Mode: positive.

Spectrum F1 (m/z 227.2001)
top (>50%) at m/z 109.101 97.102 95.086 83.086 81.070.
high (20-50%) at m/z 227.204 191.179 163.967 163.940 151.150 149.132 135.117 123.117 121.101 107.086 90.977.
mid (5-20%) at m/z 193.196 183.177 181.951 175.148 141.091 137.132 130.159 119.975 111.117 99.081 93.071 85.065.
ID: Ion formula C14H27O2+; adduct and structure open. (p = 1.00). Retention time: 5.0 min.
Peaks:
- 81.070 C6H9+
- 83.086 C6H11+
- 85.065 C5H9O+
- 95.086 C7H11+
- 97.102 C7H13+
- 99.081 C6H11O+
- 107.086 C8H11+
- 109.101 C8H13+
- 111.117 C8H15+
- 121.101 C9H13+
- 123.117 C9H15+
- 137.132 C10H17+ (C4H10O2 lost)
- 141.091 C8H13O2+ (C6H14 lost)
- 149.132 C11H17+ (C3H10O2 lost)
- 175.148 C13H19+ (CH8O2 lost)
- 191.179 C14H23+ (2 H2O lost)

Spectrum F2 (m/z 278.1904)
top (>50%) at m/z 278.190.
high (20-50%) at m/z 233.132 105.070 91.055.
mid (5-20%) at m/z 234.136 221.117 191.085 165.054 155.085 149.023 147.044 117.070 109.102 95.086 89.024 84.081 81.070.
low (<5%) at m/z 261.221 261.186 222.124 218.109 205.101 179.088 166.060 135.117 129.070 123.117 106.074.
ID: Ion formula C20H24N+; adduct and structure open. Class: Dibenzocycloheptenes. (p = 1.00). Retention time: 5.1 min.
Peaks:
- 81.070 C6H9+
- 84.081 C5H10N+
- 91.055 C7H7+
- 95.086 C7H11+
- 105.070 C8H9+
- 109.102 C8H13+
- 117.070 C9H9+
- 123.117 C9H15+
- 129.070 C10H9+
- 135.117 C10H15+
- 155.085 C12H11+
- 191.085 C15H11+ (C5H13N lost)
- 205.101 C16H13+ (C4H11N lost)
- 218.109 C17H14+•
- 233.132 C18H17+ (C2H7N lost)
- 278.190 precursor

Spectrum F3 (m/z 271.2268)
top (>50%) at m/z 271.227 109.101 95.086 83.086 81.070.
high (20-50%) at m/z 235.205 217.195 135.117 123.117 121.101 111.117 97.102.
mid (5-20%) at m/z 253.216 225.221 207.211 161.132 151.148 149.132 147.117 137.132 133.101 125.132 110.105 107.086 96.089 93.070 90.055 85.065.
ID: Ion formula C16H31O3+; adduct and structure open. (p = 0.99). Retention time: 5.2 min.
Peaks:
- 81.070 C6H9+
- 83.086 C6H11+
- 85.065 C5H9O+
- 93.070 C7H9+
- 95.086 C7H11+
- 97.102 C7H13+
- 107.086 C8H11+
- 109.101 C8H13+
- 111.117 C8H15+
- 121.101 C9H13+
- 123.117 C9H15+
- 125.132 C9H17+
- 133.101 C10H13+
- 135.117 C10H15+
- 137.132 C10H17+
- 147.117 C11H15+
- 149.132 C11H17+
- 151.148 C11H19+
- 207.211 C15H27+ (CH2O2 + H2O lost)
- 217.195 C16H25+ (3 H2O lost)
- 235.205 C16H27O+ (2 H2O lost)
- 253.216 C16H29O2+ (H2O lost)
- 271.227 precursor

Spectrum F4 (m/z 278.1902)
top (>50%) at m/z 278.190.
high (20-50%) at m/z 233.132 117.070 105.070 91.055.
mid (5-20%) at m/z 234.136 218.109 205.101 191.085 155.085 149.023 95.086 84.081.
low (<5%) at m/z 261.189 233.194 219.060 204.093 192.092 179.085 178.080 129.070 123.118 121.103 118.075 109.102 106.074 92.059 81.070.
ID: Ion formula C20H24N+; adduct and structure open. Class: Dibenzocycloheptenes. (p = 1.00). Retention time: 5.0 min.
Peaks:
- 81.070 C6H9+
- 84.081 C5H10N+
- 91.055 C7H7+
- 95.086 C7H11+
- 105.070 C8H9+
- 109.102 C8H13+
- 117.070 C9H9+
- 129.070 C10H9+
- 155.085 C12H11+
- 179.085 C14H11+ (C6H13N lost)
- 191.085 C15H11+ (C5H13N lost)
- 205.101 C16H13+ (C4H11N lost)
- 218.109 C17H14+•
- 233.132 C18H17+ (C2H7N lost)
- 278.190 precursor

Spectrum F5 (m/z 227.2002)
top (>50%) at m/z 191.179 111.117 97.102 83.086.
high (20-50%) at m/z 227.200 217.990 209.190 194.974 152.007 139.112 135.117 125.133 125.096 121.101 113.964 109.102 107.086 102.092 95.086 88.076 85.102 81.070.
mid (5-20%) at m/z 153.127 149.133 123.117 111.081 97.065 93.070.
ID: Ion C14H27O2+, likely [M+H]+ of C14H26O2; structure open. (p = 0.93). Retention time: 5.4 min.
Chance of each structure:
- delta-Tetradecalactone, CCCCCCCCCC1CCCC(=O)O1 as [M+H]+ (25%)
- gamma-Tetradecalactone, CCCCCCCCCCC1CCC(=O)O1 as [M+H]+ (7%)
- hydroxytetradecanoate, CCCCCCCCCCCC(O)CC(=O)O as [M+H-H2O]+ (6%)
- none of these (62%)
Peaks:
- 81.070 C6H9+
- 83.086 C6H11+
- 85.102 C6H13+
- 93.070 C7H9+
- 95.086 C7H11+
- 97.065 C6H9O+
- 97.102 C7H13+
- 107.086 C8H11+
- 109.102 C8H13+
- 111.081 C7H11O+
- 111.117 C8H15+
- 121.101 C9H13+
- 123.117 C9H15+
- 125.096 C8H13O+
- 125.133 C9H17+
- 139.112 C9H15O+ (C5H12O lost)
- 149.133 C11H17+ (C3H10O2 lost)
- 153.127 C10H17O+ (C4H10O lost)
- 191.179 C14H23+ (2 H2O lost)
- 209.190 C14H25O+ (H2O lost)
- 227.200 precursor

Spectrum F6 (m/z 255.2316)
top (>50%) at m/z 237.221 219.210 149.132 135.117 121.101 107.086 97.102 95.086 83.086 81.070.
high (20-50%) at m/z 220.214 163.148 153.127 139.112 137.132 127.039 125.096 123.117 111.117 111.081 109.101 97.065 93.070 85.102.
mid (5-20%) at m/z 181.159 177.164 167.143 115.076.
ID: Ion formula C16H31O2+; adduct and structure open. (p = 1.00). Retention time: 5.2 min.
Peaks:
- 81.070 C6H9+
- 83.086 C6H11+
- 85.102 C6H13+
- 93.070 C7H9+
- 95.086 C7H11+
- 97.065 C6H9O+
- 97.102 C7H13+
- 107.086 C8H11+
- 109.101 C8H13+
- 111.081 C7H11O+
- 111.117 C8H15+
- 115.076 C6H11O2+
- 121.101 C9H13+
- 123.117 C9H15+
- 125.096 C8H13O+
- 135.117 C10H15+
- 137.132 C10H17+
- 139.112 C9H15O+
- 153.127 C10H17O+
- 167.143 C11H19O+ (C5H12O lost)
- 177.164 C13H21+ (C3H10O2 lost)
- 181.159 C12H21O+ (C4H10O lost)
- 219.210 C16H27+ (2 H2O lost)
- 237.221 C16H29O+ (H2O lost)

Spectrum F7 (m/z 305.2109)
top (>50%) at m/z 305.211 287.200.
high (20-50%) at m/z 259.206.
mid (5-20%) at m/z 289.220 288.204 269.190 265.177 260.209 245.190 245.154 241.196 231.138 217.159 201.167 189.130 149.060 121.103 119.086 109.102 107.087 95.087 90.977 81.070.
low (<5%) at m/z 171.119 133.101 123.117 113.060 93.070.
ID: Ion formula C19H29O3+; adduct and structure open. (p = 0.99). Retention time: 5.0 min.
Peaks:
- 81.070 C6H9+
- 93.070 C7H9+
- 109.102 C8H13+
- 113.060 C6H9O2+
- 119.086 C9H11+
- 123.117 C9H15+
- 133.101 C10H13+
- 149.060 C9H9O2+
- 217.159 C15H21O+ (C4H8O2 lost)
- 231.138 C15H19O2+ (C4H10O lost)
- 241.196 C18H25+ (CH2O2 + H2O lost)
- 245.154 C16H21O2+ (C3H8O lost)
- 245.190 C17H25O+ (C2H4O2 lost)
- 259.206 C18H27O+ (CH2O2 lost)
- 269.190 C19H25O+ (2 H2O lost)
- 287.200 C19H27O2+ (H2O lost)
- 305.211 precursor

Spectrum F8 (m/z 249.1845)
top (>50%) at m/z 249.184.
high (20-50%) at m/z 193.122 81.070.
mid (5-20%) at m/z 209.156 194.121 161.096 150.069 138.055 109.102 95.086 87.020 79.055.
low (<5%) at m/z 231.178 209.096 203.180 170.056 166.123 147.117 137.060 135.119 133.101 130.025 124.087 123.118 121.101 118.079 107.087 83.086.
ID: Ion formula C16H25O2+; adduct and structure open. (p = 0.98). Retention time: 5.3 min.
Chance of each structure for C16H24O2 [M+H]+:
- C=C(C(=O)OC)C1CCC2(C)CCCC(C)=C2C1 (15%)
- COC(=O)C1=CCC(C)(CCC=C(C)C)C=CC1 (6%)
- none of these (79%)
Peaks:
- 79.055 C6H7+
- 81.070 C6H9+
- 83.086 C6H11+
- 95.086 C7H11+
- 109.102 C8H13+
- 121.101 C9H13+
- 133.101 C10H13+
- 137.060 C8H9O2+
- 147.117 C11H15+
- 161.096 C11H13O+ (C5H12O lost)
- 193.122 C12H17O2+ (C4H8 lost)
- 203.180 C15H23+ (CH2O2 lost)
- 249.184 precursor

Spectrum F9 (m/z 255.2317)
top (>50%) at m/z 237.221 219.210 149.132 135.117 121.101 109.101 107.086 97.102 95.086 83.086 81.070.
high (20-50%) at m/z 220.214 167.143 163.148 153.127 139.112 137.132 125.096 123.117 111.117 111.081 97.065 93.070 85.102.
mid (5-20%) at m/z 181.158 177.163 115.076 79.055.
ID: Ion formula C16H31O2+; adduct and structure open. Class: Fatty Acyls. (p = 1.00). Retention time: 5.3 min.
Peaks:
- 79.055 C6H7+
- 81.070 C6H9+
- 83.086 C6H11+
- 85.102 C6H13+
- 93.070 C7H9+
- 95.086 C7H11+
- 97.065 C6H9O+
- 97.102 C7H13+
- 107.086 C8H11+
- 109.101 C8H13+
- 111.081 C7H11O+
- 111.117 C8H15+
- 115.076 C6H11O2+
- 121.101 C9H13+
- 123.117 C9H15+
- 125.096 C8H13O+
- 135.117 C10H15+
- 137.132 C10H17+
- 139.112 C9H15O+
- 153.127 C10H17O+
- 167.143 C11H19O+ (C5H12O lost)
- 177.163 C13H21+ (C3H10O2 lost)
- 181.158 C12H21O+ (C4H10O lost)
- 219.210 C16H27+ (2 H2O lost)
- 237.221 C16H29O+ (H2O lost)

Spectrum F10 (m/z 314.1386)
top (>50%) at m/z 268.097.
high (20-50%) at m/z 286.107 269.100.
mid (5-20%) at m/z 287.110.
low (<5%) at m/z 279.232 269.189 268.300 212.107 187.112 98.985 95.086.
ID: C18H19NO4, seen as [M+H]+; assigned to Coumarin 314, CCOC(=O)c1cc2cc3c4c(c2oc1=O)CCCN4CCC3. (p = 0.93). Retention time: 5.2 min.
Chance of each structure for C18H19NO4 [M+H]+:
- Coumarin 314, CCOC(=O)c1cc2cc3c4c(c2oc1=O)CCCN4CCC3 (93%)
- none of these (7%)
Peaks:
- 187.112 C13H15O+
- 268.097 C16H14NO3+ (C2H6O lost)
- 286.107 C16H16NO4+ (C2H4 lost)

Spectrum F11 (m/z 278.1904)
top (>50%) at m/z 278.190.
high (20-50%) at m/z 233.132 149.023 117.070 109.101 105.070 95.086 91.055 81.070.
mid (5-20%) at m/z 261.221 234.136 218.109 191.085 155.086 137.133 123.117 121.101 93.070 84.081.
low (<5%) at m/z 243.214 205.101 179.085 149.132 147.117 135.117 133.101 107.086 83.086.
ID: Ion formula C20H24N+; adduct and structure open. (p = 1.00). Retention time: 5.2 min.
Peaks:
- 81.070 C6H9+
- 83.086 C6H11+
- 84.081 C5H10N+
- 91.055 C7H7+
- 93.070 C7H9+
- 95.086 C7H11+
- 105.070 C8H9+
- 107.086 C8H11+
- 109.101 C8H13+
- 117.070 C9H9+
- 121.101 C9H13+
- 123.117 C9H15+
- 133.101 C10H13+
- 135.117 C10H15+
- 137.133 C10H17+
- 147.117 C11H15+
- 149.132 C11H17+
- 155.086 C12H11+
- 179.085 C14H11+ (C6H13N lost)
- 191.085 C15H11+ (C5H13N lost)
- 205.101 C16H13+ (C4H11N lost)
- 218.109 C17H14+•
- 233.132 C18H17+ (C2H7N lost)
- 278.190 precursor

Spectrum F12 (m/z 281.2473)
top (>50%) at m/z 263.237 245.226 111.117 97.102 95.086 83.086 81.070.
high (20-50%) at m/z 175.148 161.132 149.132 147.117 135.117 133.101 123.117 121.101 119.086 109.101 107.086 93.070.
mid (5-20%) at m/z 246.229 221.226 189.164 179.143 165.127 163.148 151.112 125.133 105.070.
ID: Ion formula C18H33O2+; adduct and structure open. Class: Fatty Acyls. (p = 1.00). Retention time: 5.3 min.
Peaks:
- 81.070 C6H9+
- 83.086 C6H11+
- 93.070 C7H9+
- 95.086 C7H11+
- 97.102 C7H13+
- 105.070 C8H9+
- 107.086 C8H11+
- 109.101 C8H13+
- 111.117 C8H15+
- 119.086 C9H11+
- 121.101 C9H13+
- 123.117 C9H15+
- 125.133 C9H17+
- 133.101 C10H13+
- 135.117 C10H15+
- 147.117 C11H15+
- 149.132 C11H17+
- 151.112 C10H15O+
- 163.148 C12H19+
- 165.127 C11H17O+
- 179.143 C12H19O+
- 221.226 C16H29+ (C2H4O2 lost)
- 245.226 C18H29+ (2 H2O lost)
- 263.237 C18H31O+ (H2O lost)

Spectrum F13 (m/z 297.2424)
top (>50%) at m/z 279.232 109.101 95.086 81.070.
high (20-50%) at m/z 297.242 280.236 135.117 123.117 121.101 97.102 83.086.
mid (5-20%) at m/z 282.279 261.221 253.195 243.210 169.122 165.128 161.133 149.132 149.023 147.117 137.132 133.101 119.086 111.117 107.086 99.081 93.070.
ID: Ion formula C18H33O3+; adduct and structure open. (p = 1.00). Retention time: 5.4 min.
Peaks:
- 81.070 C6H9+
- 83.086 C6H11+
- 93.070 C7H9+
- 95.086 C7H11+
- 97.102 C7H13+
- 99.081 C6H11O+
- 107.086 C8H11+
- 109.101 C8H13+
- 111.117 C8H15+
- 119.086 C9H11+
- 121.101 C9H13+
- 123.117 C9H15+
- 133.101 C10H13+
- 135.117 C10H15+
- 137.132 C10H17+
- 147.117 C11H15+
- 149.132 C11H17+
- 161.133 C12H17+
- 165.128 C11H17O+
- 169.122 C10H17O2+
- 243.210 C18H27+ (3 H2O lost)
- 261.221 C18H29O+ (2 H2O lost)
- 279.232 C18H31O2+ (H2O lost)
- 297.242 precursor

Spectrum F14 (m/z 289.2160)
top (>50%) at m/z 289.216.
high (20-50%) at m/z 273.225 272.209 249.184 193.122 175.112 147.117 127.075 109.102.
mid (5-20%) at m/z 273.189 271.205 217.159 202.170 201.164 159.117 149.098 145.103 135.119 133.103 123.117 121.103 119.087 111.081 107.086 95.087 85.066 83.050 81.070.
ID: Ion formula C19H29O2+; adduct and structure open. (p = 1.00). Retention time: 5.2 min.
Peaks:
- 81.070 C6H9+
- 83.050 C5H7O+
- 85.066 C5H9O+
- 107.086 C8H11+
- 109.102 C8H13+
- 111.081 C7H11O+
- 123.117 C9H15+
- 127.075 C7H11O2+
- 147.117 C11H15+
- 159.117 C12H15+
- 175.112 C12H15O+
- 193.122 C12H17O2+ (C7H12 lost)
- 201.164 C15H21+ (C4H8O2 lost)
- 217.159 C15H21O+ (C4H8O lost)
- 289.216 precursor

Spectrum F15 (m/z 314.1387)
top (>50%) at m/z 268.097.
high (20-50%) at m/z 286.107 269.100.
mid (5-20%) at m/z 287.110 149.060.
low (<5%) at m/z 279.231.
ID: C18H19NO4, seen as [M+H]+; assigned to Coumarin 314, CCOC(=O)c1cc2cc3c4c(c2oc1=O)CCCN4CCC3. Class: Coumarins and derivatives. (p = 0.95). Retention time: 5.1 min.
Chance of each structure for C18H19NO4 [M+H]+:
- Coumarin 314, CCOC(=O)c1cc2cc3c4c(c2oc1=O)CCCN4CCC3 (95%)
- none of these (5%)
Peaks:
- 149.060 C9H9O2+
- 268.097 C16H14NO3+ (C2H6O lost)
- 286.107 C16H16NO4+ (C2H4 lost)

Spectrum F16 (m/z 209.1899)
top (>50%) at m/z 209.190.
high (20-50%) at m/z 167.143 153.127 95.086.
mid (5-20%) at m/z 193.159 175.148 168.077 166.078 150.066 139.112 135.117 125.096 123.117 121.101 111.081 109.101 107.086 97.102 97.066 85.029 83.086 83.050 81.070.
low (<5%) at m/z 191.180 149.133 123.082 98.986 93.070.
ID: Ion formula C14H25O+; adduct and structure open. (p = 1.00). Retention time: 5.3 min.
Peaks:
- 81.070 C6H9+
- 83.050 C5H7O+
- 83.086 C6H11+
- 93.070 C7H9+
- 95.086 C7H11+
- 97.102 C7H13+
- 107.086 C8H11+
- 109.101 C8H13+
- 111.081 C7H11O+ (C7H14 lost)
- 121.101 C9H13+ (C5H12O lost)
- 123.117 C9H15+ (C5H10O lost)
- 125.096 C8H13O+ (C6H12 lost)
- 135.117 C10H15+ (C4H10O lost)
- 139.112 C9H15O+ (C5H10 lost)
- 149.133 C11H17+ (C3H8O lost)
- 153.127 C10H17O+ (C4H8 lost)
- 167.143 C11H19O+ (C3H6 lost)
- 175.148 C13H19+ (CH6O lost)
- 191.180 C14H23+ (H2O lost)
- 193.159 C13H21O+ (CH4 lost)
- 209.190 precursor

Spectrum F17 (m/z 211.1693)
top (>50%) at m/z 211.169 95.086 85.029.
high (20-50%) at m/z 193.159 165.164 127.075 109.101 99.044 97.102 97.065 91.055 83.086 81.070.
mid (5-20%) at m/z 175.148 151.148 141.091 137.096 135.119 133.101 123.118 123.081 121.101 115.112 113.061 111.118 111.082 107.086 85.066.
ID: Ion C13H23O2+, likely [M+H]+ of C13H22O2; structure open. (p = 0.76). Retention time: 5.1 min.
Peaks:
- 81.070 C6H9+
- 83.086 C6H11+
- 85.029 C4H5O2+
- 91.055 C7H7+
- 95.086 C7H11+
- 97.065 C6H9O+
- 97.102 C7H13+
- 99.044 C5H7O2+
- 107.086 C8H11+
- 109.101 C8H13+
- 115.112 C7H15O+ (C6H8O lost)
- 121.101 C9H13+ (C4H10O2 lost)
- 123.081 C8H11O+ (C5H12O lost)
- 127.075 C7H11O2+ (C6H12 lost)
- 133.101 C10H13+ (C3H10O2 lost)
- 137.096 C9H13O+ (C4H10O lost)
- 141.091 C8H13O2+ (C5H10 lost)
- 151.148 C11H19+ (C2H4O2 lost)
- 165.164 C12H21+ (CH2O2 lost)
- 175.148 C13H19+ (2 H2O lost)
- 193.159 C13H21O+ (H2O lost)
- 211.169 precursor

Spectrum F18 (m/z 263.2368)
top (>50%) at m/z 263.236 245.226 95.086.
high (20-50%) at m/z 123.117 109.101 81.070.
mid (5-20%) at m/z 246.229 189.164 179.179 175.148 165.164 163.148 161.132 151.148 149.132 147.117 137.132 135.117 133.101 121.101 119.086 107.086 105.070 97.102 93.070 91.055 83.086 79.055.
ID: Ion formula C18H31O+; adduct and structure open. Class: Fatty Acyls. (p = 1.00). Retention time: 5.3 min.
Peaks:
- 79.055 C6H7+
- 81.070 C6H9+
- 83.086 C6H11+
- 91.055 C7H7+
- 93.070 C7H9+
- 95.086 C7H11+
- 97.102 C7H13+
- 105.070 C8H9+
- 107.086 C8H11+
- 109.101 C8H13+
- 119.086 C9H11+
- 121.101 C9H13+
- 123.117 C9H15+
- 133.101 C10H13+
- 135.117 C10H15+
- 137.132 C10H17+
- 147.117 C11H15+
- 149.132 C11H17+
- 151.148 C11H19+
- 161.132 C12H17+
- 163.148 C12H19+
- 165.164 C12H21+ (C6H10O lost)
- 175.148 C13H19+ (C5H12O lost)
- 179.179 C13H23+ (C5H8O lost)
- 189.164 C14H21+ (C4H10O lost)
- 245.226 C18H29+ (H2O lost)
- 263.236 precursor

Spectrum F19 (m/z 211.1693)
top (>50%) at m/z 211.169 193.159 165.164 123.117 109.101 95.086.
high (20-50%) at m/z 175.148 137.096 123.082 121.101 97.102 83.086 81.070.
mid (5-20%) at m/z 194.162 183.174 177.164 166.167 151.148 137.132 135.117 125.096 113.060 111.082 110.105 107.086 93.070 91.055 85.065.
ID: Ion formula C13H23O2+; adduct and structure open. (p = 1.00). Retention time: 5.0 min.
Peaks:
- 81.070 C6H9+
- 83.086 C6H11+
- 85.065 C5H9O+
- 91.055 C7H7+
- 93.070 C7H9+
- 95.086 C7H11+
- 97.102 C7H13+
- 107.086 C8H11+
- 109.101 C8H13+
- 113.060 C6H9O2+ (C7H14 lost)
- 121.101 C9H13+ (C4H10O2 lost)
- 123.117 C9H15+ (C4H8O2 lost)
- 125.096 C8H13O+ (C5H10O lost)
- 135.117 C10H15+ (C3H8O2 lost)
- 137.096 C9H13O+ (C4H10O lost)
- 137.132 C10H17+ (C3H6O2 lost)
- 151.148 C11H19+ (C2H4O2 lost)
- 165.164 C12H21+ (CH2O2 lost)
- 175.148 C13H19+ (2 H2O lost)
- 183.174 C12H23O+ (CO lost)
- 193.159 C13H21O+ (H2O lost)
- 211.169 precursor

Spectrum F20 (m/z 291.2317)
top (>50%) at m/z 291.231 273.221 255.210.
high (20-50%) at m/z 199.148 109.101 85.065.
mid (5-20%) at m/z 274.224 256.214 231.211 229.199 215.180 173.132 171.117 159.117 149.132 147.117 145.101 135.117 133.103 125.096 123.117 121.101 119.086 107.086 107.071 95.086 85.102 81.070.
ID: Ion formula C19H31O2+; adduct and structure open. Possibly formed in the source. (p = 1.00). Retention time: 5.4 min.
Peaks:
- 81.070 C6H9+
- 85.065 C5H9O+
- 85.102 C6H13+
- 95.086 C7H11+
- 107.086 C8H11+
- 109.101 C8H13+
- 119.086 C9H11+
- 121.101 C9H13+
- 123.117 C9H15+
- 125.096 C8H13O+
- 135.117 C10H15+
- 145.101 C11H13+
- 147.117 C11H15+
- 149.132 C11H17+
- 159.117 C12H15+
- 173.132 C13H17+
- 215.180 C16H23+ (C3H8O2 lost)
- 231.211 C17H27+ (C2H4O2 lost)
- 255.210 C19H27+ (2 H2O lost)
- 273.221 C19H29O+ (H2O lost)
- 291.231 precursor

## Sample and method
Acquired on: Q Exactive
Preparation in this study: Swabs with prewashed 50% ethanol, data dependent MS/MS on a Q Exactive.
Run type: pooled QC
Dataset: MS Group 4 Person 4.1 through 4.4
